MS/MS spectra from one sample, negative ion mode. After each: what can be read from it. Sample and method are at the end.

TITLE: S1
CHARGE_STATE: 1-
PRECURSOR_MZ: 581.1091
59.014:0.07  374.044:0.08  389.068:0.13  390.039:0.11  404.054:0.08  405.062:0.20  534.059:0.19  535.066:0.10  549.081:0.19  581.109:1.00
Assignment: Likely formula C32H22O11 ([M-H]-, ion C32H21O11-). Collision energy 27.5.
Structure candidates for C32H22O11 [M-H]-, most likely first: 5'-Methoxybilobetin, COc1cc(-c2cc(=O)c3c(O)cc(O)cc3o2)cc(-c2c(O)cc(O)c3c(=O)cc(-c4ccc(O)cc4)oc23)c1OC 0.12 | COc1cc(O)c2c(=O)cc(-c3ccc(OC)c(-c4c(O)c(O)c(O)c5c(=O)cc(-c6ccc(O)cc6)oc45)c3)oc2c1 (in silico) 0.04 | other 0.84
Fragment ions: 581.109 C32H21O11- (precursor) | 405.062 C22H13O8- | 404.054 C22H12O8-• | 389.068 C22H13O7- | 59.014 C2H3O2-

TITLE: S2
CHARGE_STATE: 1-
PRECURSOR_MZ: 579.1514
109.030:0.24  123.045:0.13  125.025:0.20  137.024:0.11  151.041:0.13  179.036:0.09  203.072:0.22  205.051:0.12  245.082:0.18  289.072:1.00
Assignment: Ion formula C30H27O12-; adduct and structure open. Collision energy 27.5.
Fragment ions: 289.072 C15H13O6- | 245.082 C14H13O4- | 205.051 C11H9O4- | 203.072 C12H11O3- | 179.036 C9H7O4- | 151.041 C8H7O3- | 137.024 C7H5O3- | 125.025 C6H5O3- | 123.045 C7H7O2- | 109.030 C6H5O2-

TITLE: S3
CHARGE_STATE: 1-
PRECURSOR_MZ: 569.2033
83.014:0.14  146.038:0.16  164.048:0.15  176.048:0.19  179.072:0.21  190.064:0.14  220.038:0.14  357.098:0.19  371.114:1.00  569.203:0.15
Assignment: Likely formula C30H34O11 ([M-H]-, ion C30H33O11-). Class: Furanoid lignans. Collision energy 27.5.
Fragment ions: 569.203 C30H33O11- (precursor) | 371.114 C20H19O7- | 357.098 C19H17O7- | 220.038 C11H8O5-• | 190.064 C11H10O3-• | 179.072 C10H11O3- | 176.048 C10H8O3-• | 164.048 C9H8O3-• | 146.038 C9H6O2-• | 83.014 C4H3O2-

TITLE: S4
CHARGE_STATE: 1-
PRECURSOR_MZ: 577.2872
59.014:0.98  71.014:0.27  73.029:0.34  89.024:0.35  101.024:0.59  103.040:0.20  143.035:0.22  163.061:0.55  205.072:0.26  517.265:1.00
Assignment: Ion formula probably C27H45O13-. Collision energy 27.5.
Fragment ions: 517.265 C25H41O11- (C2H4O2 lost) | 205.072 C8H13O6- | 163.061 C6H11O5- | 143.035 C6H7O4- | 103.040 C4H7O3- | 101.024 C4H5O3- | 89.024 C3H5O3- | 73.029 C3H5O2- | 71.014 C3H3O2- | 59.014 C2H3O2-

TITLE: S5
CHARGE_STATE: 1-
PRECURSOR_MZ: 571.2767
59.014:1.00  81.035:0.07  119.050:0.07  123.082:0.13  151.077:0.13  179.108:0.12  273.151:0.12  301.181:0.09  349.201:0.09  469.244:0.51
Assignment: Ion formula C28H43O12-; adduct and structure open. Collision energy 27.5.
Fragment ions: 469.244 C24H37O9- | 301.181 C19H25O3- | 179.108 C11H15O2- | 151.077 C9H11O2- | 123.082 C8H11O- | 119.050 C8H7O- | 81.035 C5H5O- | 59.014 C2H3O2-

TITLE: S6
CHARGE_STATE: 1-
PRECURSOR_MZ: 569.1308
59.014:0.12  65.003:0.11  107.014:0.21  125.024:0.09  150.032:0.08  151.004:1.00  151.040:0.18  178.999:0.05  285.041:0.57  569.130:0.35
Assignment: Likely formula C28H26O13 ([M-H]-, ion C28H25O13-). Class: Flavonoids. Collision energy 27.5.
Structure candidates for C28H26O13 [M-H]-, most likely first: O=C(OCC1OC(OC2C(=O)c3c(O)cc(O)cc3OC2c2ccc(O)c(O)c2)C(O)C(O)C1O)c1ccccc1 (in silico) 0.16 | other 0.84
Fragment ions: 569.130 C28H25O13- (precursor) | 285.041 C15H9O6- | 151.040 C8H7O3- | 125.024 C6H5O3- | 65.003 C4HO- | 59.014 C2H3O2-

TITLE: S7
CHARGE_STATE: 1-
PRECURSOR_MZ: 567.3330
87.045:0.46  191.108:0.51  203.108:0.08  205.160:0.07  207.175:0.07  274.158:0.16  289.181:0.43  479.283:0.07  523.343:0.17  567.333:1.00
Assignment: Likely formula C34H48O7 ([M-H]-, ion C34H47O7-). Collision energy 27.5.
Fragment ions: 567.333 C34H47O7- (precursor) | 523.343 C33H47O5- (CO2 lost) | 289.181 C18H25O3- | 274.158 C17H22O3-• | 207.175 C14H23O- | 205.160 C14H21O- | 203.108 C13H15O2- | 191.108 C12H15O2- | 87.045 C4H7O2-

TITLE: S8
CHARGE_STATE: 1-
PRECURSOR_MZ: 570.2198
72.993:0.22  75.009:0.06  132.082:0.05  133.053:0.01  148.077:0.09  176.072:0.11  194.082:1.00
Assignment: Ion formula probably C26H36NO13-. Collision energy 27.5.
Fragment ions: 194.082 C10H12NO3- | 176.072 C10H10NO2- | 148.077 C9H10NO- | 132.082 C9H10N- | 75.009 C2H3O3- | 72.993 C2HO3-

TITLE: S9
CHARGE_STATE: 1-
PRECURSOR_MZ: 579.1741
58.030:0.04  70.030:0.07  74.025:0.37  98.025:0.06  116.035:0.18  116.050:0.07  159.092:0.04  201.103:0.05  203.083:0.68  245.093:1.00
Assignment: Ion formula C28H27N4O10-; adduct and structure open. Collision energy 27.5.
Structure candidates for C14H14N2O5 [2M-H]-, most likely first: Malonyltryptophan, O=C(O)CC(=O)NC(Cc1c[nH]c2ccccc12)C(=O)O 0.30 | other 0.70
Fragment ions: 245.093 C13H13N2O3- | 203.083 C11H11N2O2- | 201.103 C12H13N2O- | 159.092 C10H11N2- | 116.050 C8H6N- | 116.035 C4H6NO3- | 98.025 C4H4NO2- | 74.025 C2H4NO2- | 70.030 C3H4NO-

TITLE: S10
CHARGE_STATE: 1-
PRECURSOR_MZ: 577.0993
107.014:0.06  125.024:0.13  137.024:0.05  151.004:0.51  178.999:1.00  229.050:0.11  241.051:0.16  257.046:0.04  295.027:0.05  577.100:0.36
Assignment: Likely formula C29H22O13 ([M-H]-, ion C29H21O13-). Collision energy 27.5.
Fragment ions: 577.100 C29H21O13- (precursor) | 257.046 C14H9O5- | 241.051 C14H9O4- | 229.050 C13H9O4- | 137.024 C7H5O3- | 125.024 C6H5O3-

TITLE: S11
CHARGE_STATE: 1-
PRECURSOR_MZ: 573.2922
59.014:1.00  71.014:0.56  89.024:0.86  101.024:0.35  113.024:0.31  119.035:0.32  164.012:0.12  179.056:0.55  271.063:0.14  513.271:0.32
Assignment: Ion formula C28H45O12-; adduct and structure open. Collision energy 27.5.
Fragment ions: 513.271 C26H41O10- (C2H4O2 lost) | 179.056 C6H11O6- | 119.035 C4H7O4- | 113.024 C5H5O3- | 101.024 C4H5O3- | 89.024 C3H5O3- | 71.014 C3H3O2- | 59.014 C2H3O2-

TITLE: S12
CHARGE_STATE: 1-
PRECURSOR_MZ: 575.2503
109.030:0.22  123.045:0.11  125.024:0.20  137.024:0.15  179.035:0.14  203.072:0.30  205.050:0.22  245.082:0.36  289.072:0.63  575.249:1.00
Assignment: Ion formula probably C30H39O11-. Collision energy 27.5.
Fragment ions: 575.249 C30H39O11- (precursor) | 289.072 C15H13O6- | 245.082 C14H13O4- | 205.050 C11H9O4- | 203.072 C12H11O3- | 179.035 C9H7O4- | 137.024 C7H5O3- | 125.024 C6H5O3- | 123.045 C7H7O2- | 109.030 C6H5O2-

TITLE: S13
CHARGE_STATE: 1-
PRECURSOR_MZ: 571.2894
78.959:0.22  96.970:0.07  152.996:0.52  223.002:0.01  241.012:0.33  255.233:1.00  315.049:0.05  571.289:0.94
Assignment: Fragments are those of a lysophosphatidylinositol. Mass fits LPI 16:0, C25H49O12P, as [M-H]-. Branching and the place of the chain on the backbone are not determined. Collision energy 27.5.
Fragment ions: 571.289 C25H48O12P- (precursor) | 315.049 C9H16O10P- | 255.233 C16H31O2- | 241.012 C6H10O8P- | 152.996 C3H6O5P- | 96.970 H2O4P- | 78.959 O3P-

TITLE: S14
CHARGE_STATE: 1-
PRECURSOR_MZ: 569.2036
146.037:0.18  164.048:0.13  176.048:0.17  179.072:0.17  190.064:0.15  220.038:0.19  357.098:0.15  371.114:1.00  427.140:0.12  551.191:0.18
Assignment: Likely formula C30H34O11 ([M-H]-, ion C30H33O11-). Class: Furanoid lignans. Collision energy 27.5.
Fragment ions: 551.191 C30H31O10- (H2O lost) | 427.140 C23H23O8- | 371.114 C20H19O7- | 357.098 C19H17O7- | 220.038 C11H8O5-• | 190.064 C11H10O3-• | 179.072 C10H11O3- | 176.048 C10H8O3-• | 164.048 C9H8O3-• | 146.037 C9H6O2-•

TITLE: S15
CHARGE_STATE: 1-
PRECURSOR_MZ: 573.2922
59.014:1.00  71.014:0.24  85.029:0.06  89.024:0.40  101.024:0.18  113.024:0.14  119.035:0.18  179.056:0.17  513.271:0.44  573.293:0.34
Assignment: Ion formula C28H45O12-; adduct and structure open. Collision energy 27.5.
Fragment ions: 573.293 C28H45O12- (precursor) | 513.271 C26H41O10- (C2H4O2 lost) | 179.056 C6H11O6- | 119.035 C4H7O4- | 113.024 C5H5O3- | 101.024 C4H5O3- | 89.024 C3H5O3- | 85.029 C4H5O2- | 71.014 C3H3O2- | 59.014 C2H3O2-

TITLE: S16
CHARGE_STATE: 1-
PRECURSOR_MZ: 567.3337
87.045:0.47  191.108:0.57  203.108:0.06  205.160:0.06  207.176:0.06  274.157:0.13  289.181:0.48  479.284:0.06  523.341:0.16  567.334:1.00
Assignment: Likely formula C34H48O7 ([M-H]-, ion C34H47O7-). Collision energy 27.5.
Fragment ions: 567.334 C34H47O7- (precursor) | 289.181 C18H25O3- | 274.157 C17H22O3-• | 207.176 C14H23O- | 205.160 C14H21O- | 203.108 C13H15O2- | 191.108 C12H15O2- | 87.045 C4H7O2-

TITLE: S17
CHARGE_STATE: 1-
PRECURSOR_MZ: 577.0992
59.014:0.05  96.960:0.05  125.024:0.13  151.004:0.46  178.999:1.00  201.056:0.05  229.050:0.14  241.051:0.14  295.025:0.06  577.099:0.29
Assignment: Likely formula C29H22O13 ([M-H]-, ion C29H21O13-). Collision energy 27.5.
Fragment ions: 577.099 C29H21O13- (precursor) | 241.051 C14H9O4- | 229.050 C13H9O4- | 201.056 C12H9O3- | 125.024 C6H5O3- | 59.014 C2H3O2-

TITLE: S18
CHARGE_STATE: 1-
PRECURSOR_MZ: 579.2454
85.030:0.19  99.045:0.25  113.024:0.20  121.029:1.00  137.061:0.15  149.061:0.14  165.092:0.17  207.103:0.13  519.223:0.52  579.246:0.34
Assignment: Ion formula C29H39O12-; adduct and structure open. Collision energy 27.5.
Fragment ions: 579.246 C29H39O12- (precursor) | 519.223 C27H35O10- (C2H4O2 lost) | 207.103 C12H15O3- | 165.092 C10H13O2- | 149.061 C9H9O2- | 137.061 C8H9O2- | 121.029 C7H5O2- | 113.024 C5H5O3- | 99.045 C5H7O2- | 85.030 C4H5O2-

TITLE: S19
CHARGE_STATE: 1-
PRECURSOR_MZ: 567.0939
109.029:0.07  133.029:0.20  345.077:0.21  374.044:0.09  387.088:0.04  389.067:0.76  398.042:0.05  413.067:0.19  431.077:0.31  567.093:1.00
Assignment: Likely formula C31H20O11 ([M-H]-, ion C31H19O11-). Class: Flavonoids. Collision energy 27.5.
Fragment ions: 567.093 C31H19O11- (precursor) | 431.077 C24H15O8- | 413.067 C24H13O7- | 389.067 C22H13O7- | 387.088 C23H15O6- | 345.077 C21H13O5- | 133.029 C8H5O2- | 109.029 C6H5O2-

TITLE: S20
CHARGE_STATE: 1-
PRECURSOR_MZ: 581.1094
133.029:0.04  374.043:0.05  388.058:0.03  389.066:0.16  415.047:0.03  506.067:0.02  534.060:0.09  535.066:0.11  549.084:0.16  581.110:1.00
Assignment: Likely formula C32H22O11 ([M-H]-, ion C32H21O11-). Class: Flavonoids. Collision energy 27.5.
Fragment ions: 581.110 C32H21O11- (precursor) | 549.084 C31H17O10- (CH4O lost) | 389.066 C22H13O7- | 388.058 C22H12O7-• | 133.029 C8H5O2-

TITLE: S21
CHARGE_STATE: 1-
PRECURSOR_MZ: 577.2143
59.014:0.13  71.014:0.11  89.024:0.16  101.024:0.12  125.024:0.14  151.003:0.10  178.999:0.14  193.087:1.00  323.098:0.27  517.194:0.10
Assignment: Ion formula C25H37O15-; adduct and structure open. Collision energy 27.5.
Fragment ions: 517.194 C23H33O13- (C2H4O2 lost) | 323.098 C12H19O10- | 193.087 C11H13O3- | 125.024 C6H5O3- | 101.024 C4H5O3- | 89.024 C3H5O3- | 71.014 C3H3O2- | 59.014 C2H3O2-

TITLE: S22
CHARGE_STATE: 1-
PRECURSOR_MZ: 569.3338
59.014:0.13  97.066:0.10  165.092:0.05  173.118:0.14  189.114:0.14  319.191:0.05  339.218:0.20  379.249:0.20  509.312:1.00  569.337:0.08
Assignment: Ion formula probably C30H49O10-. Class: Steroids and steroid derivatives. Collision energy 27.5.
Fragment ions: 569.337 C30H49O10- (precursor) | 509.312 C28H45O8- (C2H4O2 lost) | 379.249 C22H35O5- | 339.218 C19H31O5- | 319.191 C19H27O4- | 189.114 C9H17O4- | 173.118 C9H17O3- | 165.092 C10H13O2- | 97.066 C6H9O- | 59.014 C2H3O2-

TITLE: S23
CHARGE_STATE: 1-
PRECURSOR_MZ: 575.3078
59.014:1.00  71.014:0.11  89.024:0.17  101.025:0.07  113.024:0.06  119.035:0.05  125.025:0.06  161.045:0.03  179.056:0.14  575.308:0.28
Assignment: Formula only (level 4): ion C28H47O12-; adduct uncertain. Collision energy 27.5.
Fragment ions: 575.308 C28H47O12- (precursor) | 179.056 C6H11O6- | 125.025 C6H5O3- | 119.035 C4H7O4- | 113.024 C5H5O3- | 101.025 C4H5O3- | 89.024 C3H5O3- | 71.014 C3H3O2- | 59.014 C2H3O2-

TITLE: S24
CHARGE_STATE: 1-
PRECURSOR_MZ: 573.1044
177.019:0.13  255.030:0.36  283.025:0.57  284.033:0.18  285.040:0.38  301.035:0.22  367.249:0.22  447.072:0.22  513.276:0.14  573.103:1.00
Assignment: Likely formula C30H22O12 ([M-H]-, ion C30H21O12-). Class: 2-arylbenzofuran flavonoids. Collision energy 27.5.
Structure candidates for C30H22O12 [M-H]-, most likely first: O=C1Oc2cc(O)c3c(c2C12c1c(O)cc(O)cc1OC2c1ccc(O)c(O)c1)OC(c1ccc(O)c(O)c1)C(O)C3 0.19 | other 0.81
Fragment ions: 573.103 C30H21O12- (precursor) | 447.072 C24H15O9- | 301.035 C15H9O7- | 285.040 C15H9O6- | 284.033 C15H8O6-• | 177.019 C9H5O4-

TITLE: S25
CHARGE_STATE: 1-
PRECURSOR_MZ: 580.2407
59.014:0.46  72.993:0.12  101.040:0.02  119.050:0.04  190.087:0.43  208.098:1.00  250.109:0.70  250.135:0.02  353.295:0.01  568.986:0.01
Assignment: The ion is best explained as C28H38NO12-. Collision energy 27.5.
Fragment ions: 250.109 C13H16NO4- | 208.098 C11H14NO3- | 190.087 C11H12NO2- | 119.050 C8H7O- | 72.993 C2HO3- | 59.014 C2H3O2-

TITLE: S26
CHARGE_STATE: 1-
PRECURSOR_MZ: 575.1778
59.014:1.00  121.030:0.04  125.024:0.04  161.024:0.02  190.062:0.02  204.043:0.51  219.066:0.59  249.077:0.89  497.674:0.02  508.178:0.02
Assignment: Ion formula probably C28H31O13-. Collision energy 27.5.
Fragment ions: 249.077 C13H13O5- | 219.066 C12H11O4- | 204.043 C11H8O4-• | 59.014 C2H3O2-

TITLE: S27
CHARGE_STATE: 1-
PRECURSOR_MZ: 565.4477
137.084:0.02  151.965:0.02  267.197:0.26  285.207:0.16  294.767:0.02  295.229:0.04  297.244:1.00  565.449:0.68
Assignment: Ion formula probably C34H61O6-. Collision energy 27.5.
Fragment ions: 565.449 C34H61O6- (precursor) | 297.244 C18H33O3- | 285.207 C16H29O4- | 267.197 C16H27O3-

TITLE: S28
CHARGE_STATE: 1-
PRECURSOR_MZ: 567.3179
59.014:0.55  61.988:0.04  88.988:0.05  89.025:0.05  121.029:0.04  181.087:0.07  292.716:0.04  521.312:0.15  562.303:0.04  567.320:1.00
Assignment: Ion formula C30H47O10-; adduct and structure open. Collision energy 27.5.
Fragment ions: 567.320 C30H47O10- (precursor) | 521.312 C29H45O8- (CH2O2 lost) | 181.087 C10H13O3- | 121.029 C7H5O2- | 89.025 C3H5O3- | 88.988 C2HO4- | 59.014 C2H3O2-

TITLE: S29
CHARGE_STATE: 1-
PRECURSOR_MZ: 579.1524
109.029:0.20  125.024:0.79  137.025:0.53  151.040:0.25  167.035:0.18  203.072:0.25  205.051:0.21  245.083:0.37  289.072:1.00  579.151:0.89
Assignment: Ion formula C30H27O12-; adduct and structure open. Collision energy 27.5.
Fragment ions: 579.151 C30H27O12- (precursor) | 289.072 C15H13O6- | 245.083 C14H13O4- | 205.051 C11H9O4- | 203.072 C12H11O3- | 167.035 C8H7O4- | 151.040 C8H7O3- | 137.025 C7H5O3- | 125.024 C6H5O3- | 109.029 C6H5O2-

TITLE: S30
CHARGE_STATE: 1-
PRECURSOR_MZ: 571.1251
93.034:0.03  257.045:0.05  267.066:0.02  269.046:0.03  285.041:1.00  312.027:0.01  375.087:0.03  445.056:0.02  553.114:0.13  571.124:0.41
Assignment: Likely formula C31H24O11 ([M-H]-, ion C31H23O11-). Collision energy 27.5.
Fragment ions: 571.124 C31H23O11- (precursor) | 553.114 C31H21O10- (H2O lost) | 285.041 C15H9O6- | 257.045 C14H9O5-

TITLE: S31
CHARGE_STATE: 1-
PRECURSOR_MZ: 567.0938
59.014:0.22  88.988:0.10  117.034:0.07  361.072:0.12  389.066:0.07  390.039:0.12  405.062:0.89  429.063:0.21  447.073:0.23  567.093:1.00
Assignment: Likely formula C31H20O11 ([M-H]-, ion C31H19O11-). Collision energy 27.5.
Structure candidates for C31H20O11 [M-H]-, most likely first: COc1cc(O)c2c(=O)cc(-c3cc(O)c(O)c(-c4c(O)cc(O)c5c(=O)cc(-c6ccc(O)cc6)oc45)c3)oc2c1 0.27 | 3'-methoxycupressuflavone, COc1cc(-c2cc(=O)c3c(O)cc(O)c(-c4c(O)cc(O)c5c(=O)cc(-c6ccc(O)cc6)oc45)c3o2)ccc1O 0.11 | COc1cc(O)c2c(=O)cc(-c3ccc(O)c(-c4c(O)c(O)c(O)c5c(=O)cc(-c6ccc(O)cc6)oc45)c3)oc2c1 (in silico) 0.08 | COc1ccc(-c2cc(=O)c3c(O)cc(O)c(-c4c(O)c(O)c(O)c5c(=O)cc(-c6ccc(O)cc6)oc45)c3o2)cc1 (in silico) 0.03 | other 0.51
Fragment ions: 567.093 C31H19O11- (precursor) | 447.073 C24H15O9- | 429.063 C24H13O8- | 405.062 C22H13O8- | 389.066 C22H13O7- | 361.072 C21H13O6- | 117.034 C8H5O- | 88.988 C2HO4- | 59.014 C2H3O2-

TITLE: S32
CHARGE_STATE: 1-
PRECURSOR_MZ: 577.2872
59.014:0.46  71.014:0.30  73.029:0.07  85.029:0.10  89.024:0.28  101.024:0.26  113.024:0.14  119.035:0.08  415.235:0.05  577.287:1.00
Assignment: Ion formula C27H45O13-; adduct and structure open. Class: Prenol lipids. Collision energy 27.5.
Fragment ions: 577.287 C27H45O13- (precursor) | 415.235 C21H35O8- | 119.035 C4H7O4- | 113.024 C5H5O3- | 101.024 C4H5O3- | 89.024 C3H5O3- | 85.029 C4H5O2- | 73.029 C3H5O2- | 71.014 C3H3O2- | 59.014 C2H3O2-

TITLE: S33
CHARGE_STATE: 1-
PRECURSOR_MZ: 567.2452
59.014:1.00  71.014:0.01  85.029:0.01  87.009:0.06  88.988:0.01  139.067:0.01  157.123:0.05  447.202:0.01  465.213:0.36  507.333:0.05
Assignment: Ion formula C28H39O12-; adduct and structure open. Collision energy 27.5.
Fragment ions: 465.213 C24H33O9- | 157.123 C9H17O2- | 87.009 C3H3O3- | 59.014 C2H3O2-

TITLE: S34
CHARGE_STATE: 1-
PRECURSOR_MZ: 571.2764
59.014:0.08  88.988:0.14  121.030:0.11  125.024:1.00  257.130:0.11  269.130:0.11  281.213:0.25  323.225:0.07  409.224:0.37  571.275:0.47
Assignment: Ion formula C28H43O12-; adduct and structure open. Collision energy 27.5.
Fragment ions: 571.275 C28H43O12- (precursor) | 409.224 C22H33O7- | 281.213 C17H29O3- | 125.024 C6H5O3- | 121.030 C7H5O2- | 88.988 C2HO4- | 59.014 C2H3O2-

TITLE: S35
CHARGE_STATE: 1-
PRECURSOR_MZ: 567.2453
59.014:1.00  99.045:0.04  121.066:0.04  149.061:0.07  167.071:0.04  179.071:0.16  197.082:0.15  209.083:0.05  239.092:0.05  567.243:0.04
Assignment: Ion formula C28H39O12-; adduct and structure open. Collision energy 27.5.
Fragment ions: 567.243 C28H39O12- (precursor) | 239.092 C12H15O5- | 209.083 C11H13O4- | 197.082 C10H13O4- | 179.071 C10H11O3- | 149.061 C9H9O2- | 99.045 C5H7O2- | 59.014 C2H3O2-

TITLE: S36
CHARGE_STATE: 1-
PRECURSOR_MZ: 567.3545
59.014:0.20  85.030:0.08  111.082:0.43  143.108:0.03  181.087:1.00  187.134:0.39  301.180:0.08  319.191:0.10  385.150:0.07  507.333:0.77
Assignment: Ion formula probably C31H51O9-. Collision energy 27.5.
Fragment ions: 507.333 C29H47O7- (C2H4O2 lost) | 385.150 C18H25O9- | 319.191 C19H27O4- | 187.134 C10H19O3- | 181.087 C10H13O3- | 111.082 C7H11O- | 85.030 C4H5O2- | 59.014 C2H3O2-

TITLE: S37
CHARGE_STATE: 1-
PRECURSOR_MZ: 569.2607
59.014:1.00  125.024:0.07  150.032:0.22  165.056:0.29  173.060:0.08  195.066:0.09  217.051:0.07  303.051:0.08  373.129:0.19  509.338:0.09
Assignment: Ion formula C28H41O12-; adduct and structure open. Collision energy 27.5.
Fragment ions: 303.051 C15H11O7- | 217.051 C12H9O4- | 195.066 C10H11O4- | 173.060 C11H9O2- | 165.056 C9H9O3- | 150.032 C8H6O3-• | 125.024 C6H5O3- | 59.014 C2H3O2-

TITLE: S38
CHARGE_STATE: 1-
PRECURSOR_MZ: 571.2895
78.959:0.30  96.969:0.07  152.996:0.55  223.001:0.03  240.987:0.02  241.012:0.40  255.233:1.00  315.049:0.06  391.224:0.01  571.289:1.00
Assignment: [M-H]- of LPI 16:0, C25H49O12P (rule-based lipid annotation). Branching and the place of the chain on the backbone are not determined. Collision energy 27.5.
Fragment ions: 571.289 C25H48O12P- (precursor) | 315.049 C9H16O10P- | 255.233 C16H31O2- | 241.012 C6H10O8P- | 152.996 C3H6O5P- | 96.969 H2O4P- | 78.959 O3P-

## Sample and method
Study organism: Taxus wallichiana var. chinensis
MS platform: Q Exactive
Study: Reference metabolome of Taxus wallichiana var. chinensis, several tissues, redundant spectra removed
